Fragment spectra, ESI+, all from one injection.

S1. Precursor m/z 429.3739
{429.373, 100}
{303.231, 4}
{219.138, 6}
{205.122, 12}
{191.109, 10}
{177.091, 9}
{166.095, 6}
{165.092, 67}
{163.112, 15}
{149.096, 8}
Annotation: The ion is C29H49O2+. Likely class: Prenol lipids. Estimated probability 0.99. RT 489 s.
Peaks:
  m/z 429.373 C29H49O2+ (precursor)
  m/z 303.231 C20H31O2+ loss of C9H18
  m/z 219.138 C14H19O2+
  m/z 205.122 C13H17O2+
  m/z 177.091 C11H13O2+
  m/z 165.092 C10H13O2+
  m/z 163.112 C11H15O+
  m/z 149.096 C10H13O+

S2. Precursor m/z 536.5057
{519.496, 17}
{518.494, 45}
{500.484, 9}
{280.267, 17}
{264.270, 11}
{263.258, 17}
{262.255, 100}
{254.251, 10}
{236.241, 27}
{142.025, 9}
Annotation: C34H66NO3+; most likely C34H65NO3 as [M+H]+. No structure assigned. Likely class: Sphingolipids. Estimated probability 0.95. RT 497 s.
Peaks:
  m/z 518.494 C34H64NO2+ loss of H2O
  m/z 500.484 C34H62NO+ loss of 2 H2O
  m/z 264.270 C18H34N+
  m/z 262.255 C18H32N+

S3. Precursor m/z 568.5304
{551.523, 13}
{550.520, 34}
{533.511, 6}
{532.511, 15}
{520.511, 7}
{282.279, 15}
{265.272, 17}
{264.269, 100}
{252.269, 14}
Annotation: C35H70NO4+; most likely C35H69NO4 as [M+H]+. No structure assigned. Likely class: Sphingolipids. Estimated probability 0.99. RT 494 s.
Peaks:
  m/z 550.520 C35H68NO3+ loss of H2O
  m/z 532.511 C35H66NO2+ loss of 2 H2O
  m/z 520.511 C34H66NO2+ loss of CH4O2
  m/z 282.279 C18H36NO+
  m/z 264.269 C18H34N+
  m/z 252.269 C17H34N+

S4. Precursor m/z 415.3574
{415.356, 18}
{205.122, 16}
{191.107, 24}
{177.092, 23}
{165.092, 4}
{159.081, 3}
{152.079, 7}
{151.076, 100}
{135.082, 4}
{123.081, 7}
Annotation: Best ion formula, uncertain: C28H47O2+. Likely class: Prenol lipids. Estimated probability 0.87. RT 488 s.
Peaks:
  m/z 415.356 C28H47O2+ (precursor)
  m/z 205.122 C13H17O2+
  m/z 191.107 C12H15O2+
  m/z 177.092 C11H13O2+
  m/z 165.092 C10H13O2+
  m/z 151.076 C9H11O2+
  m/z 123.081 C8H11O+

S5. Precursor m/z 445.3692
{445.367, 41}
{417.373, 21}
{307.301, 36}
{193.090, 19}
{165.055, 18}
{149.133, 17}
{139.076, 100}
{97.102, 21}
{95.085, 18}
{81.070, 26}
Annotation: The ion is C29H49O3+. Estimated probability 0.98. RT 489 s.
Peaks:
  m/z 445.367 C29H49O3+ (precursor)
  m/z 417.373 C28H49O2+ loss of CO
  m/z 307.301 C21H39O+ loss of C8H10O2
  m/z 165.055 C9H9O3+
  m/z 149.133 C11H17+
  m/z 139.076 C8H11O2+
  m/z 97.102 C7H13+
  m/z 95.085 C7H11+
  m/z 81.070 C6H9+

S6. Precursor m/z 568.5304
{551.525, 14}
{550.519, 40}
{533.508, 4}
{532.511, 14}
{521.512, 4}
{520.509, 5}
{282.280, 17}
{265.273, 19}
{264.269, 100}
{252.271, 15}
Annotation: C35H70NO4+; most likely C35H69NO4 as [M+H]+. No structure assigned. Likely class: Sphingolipids. Estimated probability 0.98. RT 493 s.
Peaks:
  m/z 550.519 C35H68NO3+ loss of H2O
  m/z 532.511 C35H66NO2+ loss of 2 H2O
  m/z 520.509 C34H66NO2+ loss of CH4O2
  m/z 282.280 C18H36NO+
  m/z 264.269 C18H34N+

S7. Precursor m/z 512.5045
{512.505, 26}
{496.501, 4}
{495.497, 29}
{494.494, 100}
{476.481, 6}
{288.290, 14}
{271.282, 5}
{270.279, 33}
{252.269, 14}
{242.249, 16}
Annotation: C32H66NO3+; most likely C32H65NO3 as [M+H]+. No structure assigned. Likely class: Sphingolipids. Estimated probability 1.00. RT 501 s.
Peaks:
  m/z 512.505 C32H66NO3+ (precursor)
  m/z 494.494 C32H64NO2+ loss of H2O
  m/z 476.481 C32H62NO+ loss of 2 H2O
  m/z 288.290 C17H38NO2+
  m/z 270.279 C17H36NO+
  m/z 252.269 C17H34N+
  m/z 242.249 C15H32NO+

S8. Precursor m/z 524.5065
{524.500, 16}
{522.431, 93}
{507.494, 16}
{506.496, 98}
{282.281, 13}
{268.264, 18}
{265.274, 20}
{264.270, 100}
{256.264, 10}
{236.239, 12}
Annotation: Level 3: Cer 18:1;O2/15:0 | C33H65NO3 | [M+H]+. RT 499 s.
Peaks:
  m/z 524.500 C33H66NO3+ (precursor)
  m/z 506.496 C33H64NO2+ loss of H2O
  m/z 282.281 C18H36NO+
  m/z 268.264 C17H34NO+
  m/z 264.270 C18H34N+
  m/z 256.264 C16H34NO+
  m/z 236.239 C16H30N+

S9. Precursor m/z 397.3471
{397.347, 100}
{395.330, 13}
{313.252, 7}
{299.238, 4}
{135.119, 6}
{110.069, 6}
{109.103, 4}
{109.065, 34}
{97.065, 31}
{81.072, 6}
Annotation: The ion is C28H45O+. Likely class: Steroids and steroid derivatives. Estimated probability 0.94. RT 500 s.
Structure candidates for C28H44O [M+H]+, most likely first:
  CCC(C=CCC1CCC2C3CCC4=CC(=O)CCC4(C)C3CCC12C)C(C)C, p=0.05
  CC(C)C(C)C=CC(C)C1CCC2C3CCC4=CC(=O)CCC4(C)C3CCC12C, p=0.05
  C=CC(C)CCCC(C)C1CCC2C3CCC4=CC(=O)CCC4(C)C3CCC12C, p=0.04
  C=C(C)C(C)CCC(C)C1CCC2C3CCC4=CC(=O)CCC4(C)C3CCC12C, p=0.04
  none of these, p=0.82
Peaks:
  m/z 397.347 C28H45O+ (precursor)
  m/z 313.252 C22H33O+ loss of C6H12
  m/z 299.238 C21H31O+ loss of C7H14
  m/z 109.065 C7H9O+
  m/z 97.065 C6H9O+

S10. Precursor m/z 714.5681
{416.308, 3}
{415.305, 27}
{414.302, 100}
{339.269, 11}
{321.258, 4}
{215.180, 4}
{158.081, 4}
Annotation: C44H76NO6+; most likely C44H75NO6 as [M+H]+. No structure assigned. Likely class: Steroids and steroid derivatives. Estimated probability 0.95. RT 502 s.
Structure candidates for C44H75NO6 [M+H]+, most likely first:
  CCCCCCCCC=CCCCCCCCC(=O)OC1CCC2(C)C(CCC3C2CC(O)C2(C)C(C(C)CCC(=O)NCC(=O)O)CCC32)C1 (in silico), p=0.10
  CCCCCCCCC=CCCCCCCCC(=O)OC1CC2C(CCC3CC(O)CCC32C)C2CCC(C(C)CCC(=O)NCC(=O)O)C12C (in silico), p=0.03
  none of these, p=0.87
Peaks:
  m/z 414.302 C26H40NO3+
  m/z 339.269 C24H35O+
  m/z 321.258 C24H33+
  m/z 158.081 C7H12NO3+

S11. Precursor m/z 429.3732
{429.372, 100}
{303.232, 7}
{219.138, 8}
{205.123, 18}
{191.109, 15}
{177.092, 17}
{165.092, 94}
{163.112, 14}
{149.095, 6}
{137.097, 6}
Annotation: The ion is C29H49O2+. Likely class: Prenol lipids. Estimated probability 0.98. RT 488 s.
Structure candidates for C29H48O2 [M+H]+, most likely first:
  Cc1c(C)c2c(c(C)c1O)CCC(C)(C=CCC(C)CCCC(C)CCCC(C)C)O2, p=0.26
  none of these, p=0.74
Peaks:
  m/z 429.372 C29H49O2+ (precursor)
  m/z 303.232 C20H31O2+ loss of C9H18
  m/z 219.138 C14H19O2+
  m/z 205.123 C13H17O2+
  m/z 177.092 C11H13O2+
  m/z 165.092 C10H13O2+
  m/z 163.112 C11H15O+
  m/z 137.097 C9H13O+

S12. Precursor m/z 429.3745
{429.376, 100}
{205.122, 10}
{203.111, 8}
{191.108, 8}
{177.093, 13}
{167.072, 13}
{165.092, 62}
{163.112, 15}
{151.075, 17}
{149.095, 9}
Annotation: The ion is C29H49O2+. Estimated probability 0.95. RT 503 s.
Peaks:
  m/z 429.376 C29H49O2+ (precursor)
  m/z 205.122 C13H17O2+
  m/z 191.108 C12H15O2+
  m/z 165.092 C10H13O2+
  m/z 163.112 C11H15O+
  m/z 151.075 C9H11O2+

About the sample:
Organism or sample type: Homo sapiens
MS platform: maXis
Method: RP C18 LC-MS/MS positive, maXis qTOF
Extract: 90% ethanol
Material: feces (swab extract)
Project: AMG 500 antibiotics 09222016
Tags: Fecal, American Gut, antibiotic
